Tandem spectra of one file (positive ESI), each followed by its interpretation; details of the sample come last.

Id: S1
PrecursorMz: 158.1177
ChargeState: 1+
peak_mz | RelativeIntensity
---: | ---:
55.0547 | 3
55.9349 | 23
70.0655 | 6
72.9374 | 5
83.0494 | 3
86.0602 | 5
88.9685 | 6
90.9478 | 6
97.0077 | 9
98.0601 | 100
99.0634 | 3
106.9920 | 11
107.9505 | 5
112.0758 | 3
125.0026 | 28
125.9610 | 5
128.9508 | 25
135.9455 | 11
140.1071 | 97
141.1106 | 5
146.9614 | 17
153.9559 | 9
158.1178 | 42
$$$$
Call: Likely formula C8H15NO2 ([M+H]+, ion C8H16NO2+). Class: Pyrrolidines. RT 0.9 min.
Annotated peaks: 70.0655 C4H8N+ (C4H8O2 lost); 86.0602 C4H8NO+ (C4H8O lost); 98.0601 C5H8NO+ (C3H8O lost); 140.1071 C8H14NO+ (H2O lost); 158.1178 precursor

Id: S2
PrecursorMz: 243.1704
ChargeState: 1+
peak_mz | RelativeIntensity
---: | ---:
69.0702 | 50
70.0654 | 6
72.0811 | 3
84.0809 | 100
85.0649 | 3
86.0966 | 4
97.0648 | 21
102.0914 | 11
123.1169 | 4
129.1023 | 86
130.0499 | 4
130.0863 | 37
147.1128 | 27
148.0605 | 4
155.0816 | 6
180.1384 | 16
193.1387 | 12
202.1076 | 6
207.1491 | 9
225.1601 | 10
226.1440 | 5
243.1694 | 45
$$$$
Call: Likely formula C12H22N2O3 ([M+H]+, ion C12H23N2O3+). Class: Carboxylic acids and derivatives. RT 0.9 min.
Annotated peaks: 69.0702 C5H9+; 70.0654 C4H8N+; 84.0809 C5H10N+; 97.0648 C6H9O+; 102.0914 C5H12NO+; 123.1169 C9H15+; 129.1023 C6H13N2O+; 130.0499 C5H8NO3+; 130.0863 C6H12NO2+; 147.1128 C6H15N2O2+ (C6H8O lost); 155.0816 C7H11N2O2+ (C5H12O lost); 180.1384 C11H18NO+ (CH5NO2 lost); 207.1491 C12H19N2O+ (2 H2O lost); 225.1601 C12H21N2O2+ (H2O lost); 226.1440 C12H20NO3+ (NH3 lost); 243.1694 precursor

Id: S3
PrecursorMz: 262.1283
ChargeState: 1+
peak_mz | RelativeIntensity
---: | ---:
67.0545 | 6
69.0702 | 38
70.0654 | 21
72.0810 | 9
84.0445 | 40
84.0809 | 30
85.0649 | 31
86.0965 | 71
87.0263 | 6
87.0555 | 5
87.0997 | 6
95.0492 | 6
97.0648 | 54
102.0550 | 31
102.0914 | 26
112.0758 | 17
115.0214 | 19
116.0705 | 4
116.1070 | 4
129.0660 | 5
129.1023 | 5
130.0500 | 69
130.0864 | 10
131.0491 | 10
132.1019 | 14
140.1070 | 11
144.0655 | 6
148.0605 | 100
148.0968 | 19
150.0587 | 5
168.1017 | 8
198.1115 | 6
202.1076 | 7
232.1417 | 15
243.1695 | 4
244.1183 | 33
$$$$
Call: Likely formula C11H19NO6 ([M+H]+, ion C11H20NO6+). Class: Carboxylic acids and derivatives. RT 0.9 min.
Annotated peaks: 67.0545 C5H7+; 69.0702 C5H9+; 70.0654 C4H8N+; 72.0810 C4H10N+; 84.0445 C4H6NO+; 84.0809 C5H10N+; 85.0649 C5H9O+; 86.0965 C5H12N+; 95.0492 C6H7O+; 97.0648 C6H9O+; 102.0550 C4H8NO2+; 102.0914 C5H12NO+; 112.0758 C6H10NO+; 116.0705 C5H10NO2+; 116.1070 C6H14NO+; 130.0500 C5H8NO3+; 130.0864 C6H12NO2+; 131.0491 C9H7O+; 132.1019 C6H14NO2+; 140.1070 C8H14NO+; 144.0655 C6H10NO3+; 148.0605 C5H10NO4+; 148.0968 C6H14NO3+; 168.1017 C9H14NO2+ (C2H6O4 lost); 198.1115 C10H16NO3+ (CH2O2 + H2O lost); 202.1076 C9H16NO4+ (C2H4O2 lost); 244.1183 C11H18NO5+ (H2O lost)
Candidates for C11H19NO6 [M+H]+, with the chance of each: 0.07 2-(3-hydroxyhexanoylamino)pentanedioic acid, CCCC(O)CC(=O)NC(CCC(=O)O)C(=O)O (in silico); 0.05 CCC(O)CCC(=O)NC(CCC(=O)O)C(=O)O (in silico); 0.03 O=C(O)CCC(NC(=O)CCCCCO)C(=O)O (in silico); 0.85 not listed

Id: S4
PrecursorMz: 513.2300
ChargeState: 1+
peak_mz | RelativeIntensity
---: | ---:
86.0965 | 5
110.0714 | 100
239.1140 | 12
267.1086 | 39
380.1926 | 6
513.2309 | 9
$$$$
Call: Likely formula C21H32N6O9 ([M+H]+, ion C21H33N6O9+). Class: Polypeptides. RT 1.0 min.
Annotated peaks: 86.0965 C5H12N+; 110.0714 C5H8N3+; 239.1140 C10H15N4O3+; 513.2309 precursor
Candidates for C21H32N6O9 [M+H]+, with the chance of each: 0.11 CCC(C)C(NC(=O)C(CCC(=O)O)NC(=O)C(N)Cc1cnc[nH]1)C(=O)NC(CC(=O)O)C(=O)O (in silico); 0.04 CC(C)CC(NC(=O)C(CCC(=O)O)NC(=O)C(N)Cc1cnc[nH]1)C(=O)NC(CC(=O)O)C(=O)O (in silico); 0.85 not listed

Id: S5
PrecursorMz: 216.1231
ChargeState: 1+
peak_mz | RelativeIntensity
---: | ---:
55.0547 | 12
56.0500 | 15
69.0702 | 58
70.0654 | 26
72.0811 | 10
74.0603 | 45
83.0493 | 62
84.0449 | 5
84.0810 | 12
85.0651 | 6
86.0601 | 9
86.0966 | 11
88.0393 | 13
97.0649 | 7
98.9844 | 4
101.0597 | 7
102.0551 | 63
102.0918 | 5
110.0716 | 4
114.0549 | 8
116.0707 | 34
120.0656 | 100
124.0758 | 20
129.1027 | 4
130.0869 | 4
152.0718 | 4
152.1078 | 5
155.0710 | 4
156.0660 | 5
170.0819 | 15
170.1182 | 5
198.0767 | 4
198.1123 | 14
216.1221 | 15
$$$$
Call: Likely formula C10H17NO4 ([M+H]+, ion C10H18NO4+). Class: Carboxylic acids and derivatives. RT 1.0 min.
Annotated peaks: 55.0547 C4H7+; 56.0500 C3H6N+; 69.0702 C5H9+; 70.0654 C4H8N+; 72.0811 C4H10N+; 74.0603 C3H8NO+; 83.0493 C5H7O+; 84.0449 C4H6NO+; 84.0810 C5H10N+; 85.0651 C5H9O+; 86.0601 C4H8NO+; 86.0966 C5H12N+; 88.0393 C3H6NO2+; 97.0649 C6H9O+; 101.0597 C5H9O2+; 102.0551 C4H8NO2+; 102.0918 C5H12NO+; 114.0549 C5H8NO2+; 116.0707 C5H10NO2+; 120.0656 C4H10NO3+ (C6H8O lost); 124.0758 C7H10NO+ (C3H8O3 lost); 130.0869 C6H12NO2+ (C4H6O2 lost); 152.1078 C9H14NO+ (CH2O2 + H2O lost); 155.0710 C8H11O3+ (C2H7NO lost); 156.0660 C7H10NO3+ (C3H8O lost); 170.0819 C8H12NO3+ (C2H6O lost); 170.1182 C9H16NO2+ (CH2O2 lost); 198.1123 C10H16NO3+ (H2O lost); 216.1221 precursor
Candidates for C10H17NO4 [M+H]+, with the chance of each: 0.13 2-(hex-2-enoylamino)-3-hydroxybutanoic acid, CCCC=CC(=O)NC(C(=O)O)C(C)O (in silico); 0.87 not listed

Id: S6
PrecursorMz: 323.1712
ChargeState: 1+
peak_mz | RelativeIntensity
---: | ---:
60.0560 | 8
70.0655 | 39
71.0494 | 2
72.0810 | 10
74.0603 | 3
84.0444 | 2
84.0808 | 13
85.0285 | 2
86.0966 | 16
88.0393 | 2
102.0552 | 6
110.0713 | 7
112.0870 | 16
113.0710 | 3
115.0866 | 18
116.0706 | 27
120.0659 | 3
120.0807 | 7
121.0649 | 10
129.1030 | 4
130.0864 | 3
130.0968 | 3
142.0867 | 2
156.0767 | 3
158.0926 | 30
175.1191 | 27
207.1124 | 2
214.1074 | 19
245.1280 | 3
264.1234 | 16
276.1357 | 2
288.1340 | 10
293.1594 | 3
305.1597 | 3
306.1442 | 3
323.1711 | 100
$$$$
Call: Likely formula C15H22N4O4 ([M+H]+, ion C15H23N4O4+). Class: Carboxylic acids and derivatives. RT 1.0 min.
Annotated peaks: 70.0655 C4H8N+; 71.0494 C4H7O+; 72.0810 C4H10N+; 74.0603 C3H8NO+; 84.0444 C4H6NO+; 84.0808 C5H10N+; 85.0285 C4H5O2+; 86.0966 C5H12N+; 88.0393 C3H6NO2+; 102.0552 C4H8NO2+; 110.0713 C5H8N3+; 112.0870 C5H10N3+; 113.0710 C5H9N2O+; 115.0866 C5H11N2O+; 116.0706 C5H10NO2+; 120.0659 C4H10NO3+; 120.0807 C8H10N+; 121.0649 C8H9O+; 129.1030 C6H13N2O+; 130.0864 C6H12NO2+; 130.0968 C5H12N3O+; 142.0867 C7H12NO2+; 156.0767 C6H10N3O2+; 158.0926 C6H12N3O2+; 175.1191 C6H15N4O2+; 207.1124 C11H15N2O2+; 214.1074 C10H16NO4+; 245.1280 C14H17N2O2+ (CH6N2O2 lost); 264.1234 C14H18NO4+ (CH5N3 lost); 276.1357 C14H18N3O3+ (CH5NO lost); 288.1340 C15H18N3O3+ (H2O + NH3 lost); 293.1594 C14H21N4O3+ (CH2O lost); 305.1597 C15H21N4O3+ (H2O lost); 306.1442 C15H20N3O4+ (NH3 lost); 323.1711 precursor

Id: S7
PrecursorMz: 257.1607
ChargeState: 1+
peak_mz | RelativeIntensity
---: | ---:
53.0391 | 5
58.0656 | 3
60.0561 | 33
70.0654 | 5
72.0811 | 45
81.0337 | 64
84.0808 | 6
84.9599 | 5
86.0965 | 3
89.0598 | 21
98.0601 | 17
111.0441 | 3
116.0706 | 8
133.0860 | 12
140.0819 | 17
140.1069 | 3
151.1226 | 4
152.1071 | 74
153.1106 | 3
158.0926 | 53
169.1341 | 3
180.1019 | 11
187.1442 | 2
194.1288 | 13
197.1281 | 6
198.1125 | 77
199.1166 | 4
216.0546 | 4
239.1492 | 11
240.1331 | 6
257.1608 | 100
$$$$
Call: Likely formula C11H20N4O3 ([M+H]+, ion C11H21N4O3+). Class: Carboxylic acids and derivatives. RT 1.0 min.
Annotated peaks: 53.0391 C4H5+; 70.0654 C4H8N+; 72.0811 C4H10N+; 81.0337 C5H5O+; 84.0808 C5H10N+; 86.0965 C5H12N+; 98.0601 C5H8NO+; 116.0706 C5H10NO2+; 140.0819 C6H10N3O+; 140.1069 C8H14NO+; 151.1226 C9H15N2+; 152.1071 C9H14NO+; 158.0926 C6H12N3O2+ (C5H9NO lost); 180.1019 C10H14NO2+ (CH7N3O lost); 194.1288 C10H16N3O+ (CH5NO2 lost); 197.1281 C10H17N2O2+ (CH4N2O lost); 198.1125 C10H16NO3+ (CH5N3 lost); 239.1492 C11H19N4O2+ (H2O lost); 240.1331 C11H18N3O3+ (NH3 lost); 257.1608 precursor

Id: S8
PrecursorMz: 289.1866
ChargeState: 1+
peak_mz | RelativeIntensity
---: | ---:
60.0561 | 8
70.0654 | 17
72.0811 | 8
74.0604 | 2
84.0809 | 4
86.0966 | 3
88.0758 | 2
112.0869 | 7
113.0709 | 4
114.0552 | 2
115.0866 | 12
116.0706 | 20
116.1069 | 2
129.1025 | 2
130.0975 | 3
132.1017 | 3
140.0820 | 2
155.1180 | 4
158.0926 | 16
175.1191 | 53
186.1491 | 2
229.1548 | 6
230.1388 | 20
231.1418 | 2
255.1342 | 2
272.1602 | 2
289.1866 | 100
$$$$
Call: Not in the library, but it fragments like a known compound (CCC(=O)NC(CCCN=C(N)N)C(=O)O) offset by +58.0419 = +C3H6O. So [M+H]+ of C12H24N4O4. The formula is firmer than the structure. RT 1.0 min.
Annotated peaks: 70.0654 C4H8N+; 72.0811 C4H10N+; 74.0604 C3H8NO+; 88.0758 C4H10NO+; 112.0869 C5H10N3+; 113.0709 C5H9N2O+; 115.0866 C5H11N2O+; 116.0706 C5H10NO2+; 130.0975 C5H12N3O+; 132.1017 C6H14NO2+; 155.1180 C8H15N2O+; 158.0926 C6H12N3O2+; 175.1191 C6H15N4O2+; 186.1491 C10H20NO2+; 229.1548 C11H21N2O3+ (CH4N2O lost); 230.1388 C11H20NO4+ (CH5N3 lost); 272.1602 C12H22N3O4+ (NH3 lost); 289.1866 precursor

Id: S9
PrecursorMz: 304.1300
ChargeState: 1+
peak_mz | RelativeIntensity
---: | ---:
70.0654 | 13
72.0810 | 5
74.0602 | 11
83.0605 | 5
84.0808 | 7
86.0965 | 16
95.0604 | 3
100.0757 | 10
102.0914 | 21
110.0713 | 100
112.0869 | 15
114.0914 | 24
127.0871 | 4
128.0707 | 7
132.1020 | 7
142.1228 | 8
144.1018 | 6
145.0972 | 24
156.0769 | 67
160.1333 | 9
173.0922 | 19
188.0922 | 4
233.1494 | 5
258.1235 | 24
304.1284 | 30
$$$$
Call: Likely formula C15H17N3O4 ([M+H]+, ion C15H18N3O4+). Class: Carboxylic acids and derivatives. RT 1.1 min.
Annotated peaks: 70.0654 C4H8N+; 72.0810 C4H10N+; 74.0602 C3H8NO+; 83.0605 C4H7N2+; 84.0808 C5H10N+; 86.0965 C5H12N+; 100.0757 C5H10NO+; 102.0914 C5H12NO+; 110.0713 C5H8N3+; 112.0869 C5H10N3+; 114.0914 C6H12NO+; 128.0707 C6H10NO2+; 144.1018 C7H14NO2+; 145.0972 C6H13N2O2+; 156.0769 C6H10N3O2+; 173.0922 C7H13N2O3+; 188.0922 C8H14NO4+; 258.1235 C14H16N3O2+ (CH2O2 lost); 304.1284 precursor
Candidates for C15H17N3O4 [M+H]+, with the chance of each: 0.09 COc1ccc(CC(=O)NC(Cc2cnc[nH]2)C(=O)O)cc1; 0.04 O=C(CCc1ccc(O)cc1)NC(Cc1cnc[nH]1)C(=O)O (in silico); 0.04 O=C(NC(Cc1cnc[nH]1)C(=O)O)C(O)Cc1ccccc1 (in silico); 0.83 not listed

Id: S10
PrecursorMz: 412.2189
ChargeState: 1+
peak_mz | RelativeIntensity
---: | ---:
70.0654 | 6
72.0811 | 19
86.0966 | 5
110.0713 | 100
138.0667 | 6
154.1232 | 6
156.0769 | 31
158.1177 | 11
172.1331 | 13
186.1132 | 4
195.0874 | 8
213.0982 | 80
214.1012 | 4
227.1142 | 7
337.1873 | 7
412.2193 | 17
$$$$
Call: Likely formula C18H29N5O6 ([M+H]+, ion C18H30N5O6+). Class: Polypeptides. RT 1.1 min.
Annotated peaks: 70.0654 C4H8N+; 72.0811 C4H10N+; 86.0966 C5H12N+; 110.0713 C5H8N3+; 138.0667 C6H8N3O+; 154.1232 C9H16NO+; 156.0769 C6H10N3O2+; 158.1177 C8H16NO2+; 172.1331 C9H18NO2+; 186.1132 C9H16NO3+; 213.0982 C8H13N4O3+; 227.1142 C9H15N4O3+; 337.1873 C16H25N4O4+ (C2H5NO2 lost); 412.2193 precursor
Candidates for C18H29N5O6 [M+H]+, with the chance of each: 0.15 CCC(O)CC(=O)NC(C(=O)NC(Cc1cnc[nH]1)C(=O)NCC(=O)O)C(C)C (in silico); 0.85 not listed

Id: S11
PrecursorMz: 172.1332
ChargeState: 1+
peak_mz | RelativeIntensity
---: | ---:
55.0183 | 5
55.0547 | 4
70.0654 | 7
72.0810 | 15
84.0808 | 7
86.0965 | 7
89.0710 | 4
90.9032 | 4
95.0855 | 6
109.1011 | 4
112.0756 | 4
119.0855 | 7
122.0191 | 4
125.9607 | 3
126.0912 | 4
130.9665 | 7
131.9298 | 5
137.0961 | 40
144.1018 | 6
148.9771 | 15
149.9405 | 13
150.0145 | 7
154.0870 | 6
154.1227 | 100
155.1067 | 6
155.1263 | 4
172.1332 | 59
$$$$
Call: C9H17NO2, [M+H]+: gabapentin or an isomer (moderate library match). NCC1(CC(=O)O)CCCCC1. Compound class: Carboxylic acids and derivatives. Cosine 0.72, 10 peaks. RT 1.1 min.
Annotated peaks: 55.0183 C3H3O+; 95.0855 C7H11+ (C2H7NO2 lost); 109.1011 C8H13+ (CH5NO2 lost); 119.0855 C9H11+ (2 H2O + NH3 lost); 137.0961 C9H13O+ (H2O + NH3 lost); 154.1227 C9H16NO+ (H2O lost); 155.1067 C9H15O2+ (NH3 lost); 172.1332 precursor

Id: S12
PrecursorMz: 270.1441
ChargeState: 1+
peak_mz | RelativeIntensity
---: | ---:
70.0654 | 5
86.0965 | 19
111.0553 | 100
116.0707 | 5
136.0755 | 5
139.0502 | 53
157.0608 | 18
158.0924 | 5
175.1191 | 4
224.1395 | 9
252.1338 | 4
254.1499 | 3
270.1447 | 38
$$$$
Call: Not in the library, but it fragments like Histidinyl-Leucine (CC(C)CC(NC(=O)C(N)Cc1c[nH]cn1)C(=O)O) offset by +0.9840 = +O -HN. Ion C12H20N3O4+, neutral C12H19N3O4. The link is tentative. RT 1.1 min.
Annotated peaks: 70.0654 C4H8N+; 86.0965 C5H12N+; 111.0553 C5H7N2O+; 116.0707 C5H10NO2+; 136.0755 C8H10NO+; 139.0502 C6H7N2O2+; 157.0608 C6H9N2O3+; 158.0924 C6H12N3O2+; 224.1395 C11H18N3O2+ (CH2O2 lost); 252.1338 C12H18N3O3+ (H2O lost); 270.1447 precursor

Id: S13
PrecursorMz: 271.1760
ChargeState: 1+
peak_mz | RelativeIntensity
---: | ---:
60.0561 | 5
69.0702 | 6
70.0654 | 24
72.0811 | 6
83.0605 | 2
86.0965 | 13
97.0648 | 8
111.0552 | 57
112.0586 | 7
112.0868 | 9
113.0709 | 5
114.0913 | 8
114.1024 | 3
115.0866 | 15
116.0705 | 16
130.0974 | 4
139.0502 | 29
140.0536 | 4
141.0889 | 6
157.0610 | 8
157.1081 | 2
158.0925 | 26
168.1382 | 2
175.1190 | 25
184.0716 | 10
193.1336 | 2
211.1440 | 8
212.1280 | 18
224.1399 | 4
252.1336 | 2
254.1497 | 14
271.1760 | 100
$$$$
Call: The ion is C12H23N4O3+. Class: Carboxylic acids and derivatives. RT 1.1 min.
Annotated peaks: 69.0702 C5H9+; 70.0654 C4H8N+; 72.0811 C4H10N+; 86.0965 C5H12N+; 97.0648 C6H9O+; 111.0552 C5H7N2O+; 112.0868 C5H10N3+; 113.0709 C5H9N2O+; 114.0913 C6H12NO+; 114.1024 C5H12N3+; 115.0866 C5H11N2O+; 116.0705 C5H10NO2+; 130.0974 C5H12N3O+; 139.0502 C6H7N2O2+; 157.0610 C6H9N2O3+; 158.0925 C6H12N3O2+; 168.1382 C10H18NO+; 175.1190 C6H15N4O2+ (C6H8O lost); 184.0716 C7H10N3O3+ (C5H13N lost); 211.1440 C11H19N2O2+ (CH4N2O lost); 212.1280 C11H18NO3+ (CH5N3 lost); 224.1399 C11H18N3O2+ (CH5NO lost); 254.1497 C12H20N3O3+ (NH3 lost); 271.1760 precursor

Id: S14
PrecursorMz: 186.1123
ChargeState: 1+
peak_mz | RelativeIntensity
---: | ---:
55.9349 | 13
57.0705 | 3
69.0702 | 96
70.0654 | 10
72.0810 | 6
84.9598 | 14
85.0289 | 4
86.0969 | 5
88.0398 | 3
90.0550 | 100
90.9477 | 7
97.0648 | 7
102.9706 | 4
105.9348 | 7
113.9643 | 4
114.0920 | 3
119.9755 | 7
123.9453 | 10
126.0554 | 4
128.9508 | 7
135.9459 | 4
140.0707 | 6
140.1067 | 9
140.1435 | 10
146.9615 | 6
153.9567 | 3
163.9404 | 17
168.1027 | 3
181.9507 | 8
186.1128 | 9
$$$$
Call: The ion is C9H16NO3+. Class: Carboxylic acids and derivatives. RT 1.2 min.
Annotated peaks: 69.0702 C5H9+; 70.0654 C4H8N+; 72.0810 C4H10N+; 85.0289 C4H5O2+; 86.0969 C5H12N+; 90.0550 C3H8NO2+ (C6H8O lost); 97.0648 C6H9O+ (C3H7NO2 lost); 126.0554 C6H8NO2+ (C3H8O lost); 140.0707 C7H10NO2+ (C2H6O lost); 140.1067 C8H14NO+ (CH2O2 lost); 186.1128 precursor
Candidates for C9H15NO3 [M+H]+, with the chance of each: 0.11 CCCC=CC(=O)NC(C)C(=O)O (in silico); 0.89 not listed

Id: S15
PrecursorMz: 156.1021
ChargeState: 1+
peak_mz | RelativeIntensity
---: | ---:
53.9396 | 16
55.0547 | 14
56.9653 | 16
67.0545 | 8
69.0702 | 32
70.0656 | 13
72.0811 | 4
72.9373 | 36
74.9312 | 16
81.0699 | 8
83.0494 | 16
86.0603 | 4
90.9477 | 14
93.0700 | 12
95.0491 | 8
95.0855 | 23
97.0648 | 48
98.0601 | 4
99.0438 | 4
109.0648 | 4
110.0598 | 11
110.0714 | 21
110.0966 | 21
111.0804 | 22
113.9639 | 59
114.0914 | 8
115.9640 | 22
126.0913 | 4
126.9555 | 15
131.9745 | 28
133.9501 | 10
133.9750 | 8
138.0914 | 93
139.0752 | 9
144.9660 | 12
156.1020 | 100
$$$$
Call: The ion is C8H14NO2+. RT 1.2 min.
Annotated peaks: 55.0547 C4H7+; 67.0545 C5H7+ (C3H7NO2 lost); 69.0702 C5H9+ (C3H5NO2 lost); 70.0656 C4H8N+ (C4H6O2 lost); 72.0811 C4H10N+ (C4H4O2 lost); 81.0699 C6H9+ (C2H5NO2 lost); 83.0494 C5H7O+ (C3H7NO lost); 86.0603 C4H8NO+ (C4H6O lost); 93.0700 C7H9+ (CH5NO2 lost); 95.0491 C6H7O+ (C2H7NO lost); 95.0855 C7H11+ (CH3NO2 lost); 97.0648 C6H9O+ (C2H5NO lost); 98.0601 C5H8NO+ (C3H6O lost); 99.0438 C5H7O2+ (C3H7N lost); 109.0648 C7H9O+ (CH5NO lost); 110.0598 C6H8NO+ (C2H6O lost); 110.0966 C7H12N+ (CH2O2 lost); 111.0804 C7H11O+ (CH3NO lost); 114.0914 C6H12NO+ (C2H2O lost); 126.0913 C7H12NO+ (CH2O lost); 138.0914 C8H12NO+ (H2O lost); 139.0752 C8H11O2+ (NH3 lost); 156.1020 precursor

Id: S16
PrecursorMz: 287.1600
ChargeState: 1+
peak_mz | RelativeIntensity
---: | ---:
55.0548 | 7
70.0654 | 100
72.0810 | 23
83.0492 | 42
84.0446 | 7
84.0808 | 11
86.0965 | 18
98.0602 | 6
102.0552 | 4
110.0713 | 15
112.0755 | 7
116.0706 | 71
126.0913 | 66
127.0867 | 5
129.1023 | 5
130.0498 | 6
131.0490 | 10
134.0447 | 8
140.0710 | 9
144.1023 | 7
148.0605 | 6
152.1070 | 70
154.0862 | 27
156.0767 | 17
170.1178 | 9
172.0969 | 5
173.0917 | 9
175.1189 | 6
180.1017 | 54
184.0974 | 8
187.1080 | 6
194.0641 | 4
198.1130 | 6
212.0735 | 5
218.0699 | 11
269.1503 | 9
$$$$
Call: Likely formula C13H22N2O5 ([M+H]+, ion C13H23N2O5+). Class: Carboxylic acids and derivatives. RT 1.2 min.
Annotated peaks: 55.0548 C4H7+; 70.0654 C4H8N+; 72.0810 C4H10N+; 83.0492 C5H7O+; 84.0446 C4H6NO+; 84.0808 C5H10N+; 86.0965 C5H12N+; 98.0602 C5H8NO+; 102.0552 C4H8NO2+; 112.0755 C6H10NO+; 116.0706 C5H10NO2+; 126.0913 C7H12NO+; 127.0867 C6H11N2O+; 129.1023 C6H13N2O+; 130.0498 C5H8NO3+; 131.0490 C9H7O+; 134.0447 C4H8NO4+; 140.0710 C7H10NO2+; 144.1023 C7H14NO2+; 148.0605 C5H10NO4+; 152.1070 C9H14NO+; 154.0862 C8H12NO2+; 170.1178 C9H16NO2+; 172.0969 C8H14NO3+; 173.0917 C7H13N2O3+; 180.1017 C10H14NO2+; 184.0974 C9H14NO3+; 187.1080 C8H15N2O3+; 198.1130 C10H16NO3+ (C3H7NO2 lost); 269.1503 C13H21N2O4+ (H2O lost)

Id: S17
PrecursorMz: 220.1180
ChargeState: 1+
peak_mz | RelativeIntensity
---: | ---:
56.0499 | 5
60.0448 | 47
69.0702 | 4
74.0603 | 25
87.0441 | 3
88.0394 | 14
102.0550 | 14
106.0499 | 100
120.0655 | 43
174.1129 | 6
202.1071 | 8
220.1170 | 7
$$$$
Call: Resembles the [M+H]+ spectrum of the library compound (CCCC(=O)NC(CO)C(=O)O, m/z 176.0917); the precursor differs by +C2H4O. Formula C9H17NO5, [M+H]+. The formula is firmer than the structure. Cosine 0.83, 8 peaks. RT 1.2 min.
Annotated peaks: 56.0499 C3H6N+; 60.0448 C2H6NO+; 74.0603 C3H8NO+; 88.0394 C3H6NO2+; 102.0550 C4H8NO2+; 106.0499 C3H8NO3+; 120.0655 C4H10NO3+; 174.1129 C8H16NO3+ (CH2O2 lost); 202.1071 C9H16NO4+ (H2O lost); 220.1170 precursor

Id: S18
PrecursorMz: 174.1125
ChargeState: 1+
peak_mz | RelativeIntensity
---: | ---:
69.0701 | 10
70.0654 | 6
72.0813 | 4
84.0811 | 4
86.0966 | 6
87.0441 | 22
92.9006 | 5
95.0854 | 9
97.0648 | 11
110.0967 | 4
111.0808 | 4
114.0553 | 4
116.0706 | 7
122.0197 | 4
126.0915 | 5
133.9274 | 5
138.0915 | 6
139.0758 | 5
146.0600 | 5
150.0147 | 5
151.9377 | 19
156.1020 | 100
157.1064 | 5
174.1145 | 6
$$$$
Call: The ion is C8H16NO3+. RT 1.2 min.
Annotated peaks: 69.0701 C5H9+; 70.0654 C4H8N+; 86.0966 C5H12N+ (C3H4O3 lost); 87.0441 C4H7O2+ (C4H9NO lost); 95.0854 C7H11+ (CH5NO3 lost); 97.0648 C6H9O+ (C2H7NO2 lost); 111.0808 C7H11O+ (CH5NO2 lost); 116.0706 C5H10NO2+ (C3H6O lost); 126.0915 C7H12NO+ (CH4O2 lost); 138.0915 C8H12NO+ (2 H2O lost); 139.0758 C8H11O2+ (H2O + NH3 lost); 156.1020 C8H14NO2+ (H2O lost); 174.1145 precursor

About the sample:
Source given for the study: environmental samples
Acquired on: Q Exactive
Preparation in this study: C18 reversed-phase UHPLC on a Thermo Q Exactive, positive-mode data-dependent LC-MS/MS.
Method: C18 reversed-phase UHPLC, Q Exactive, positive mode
Study: EMP 500 Metabolomics
Keywords: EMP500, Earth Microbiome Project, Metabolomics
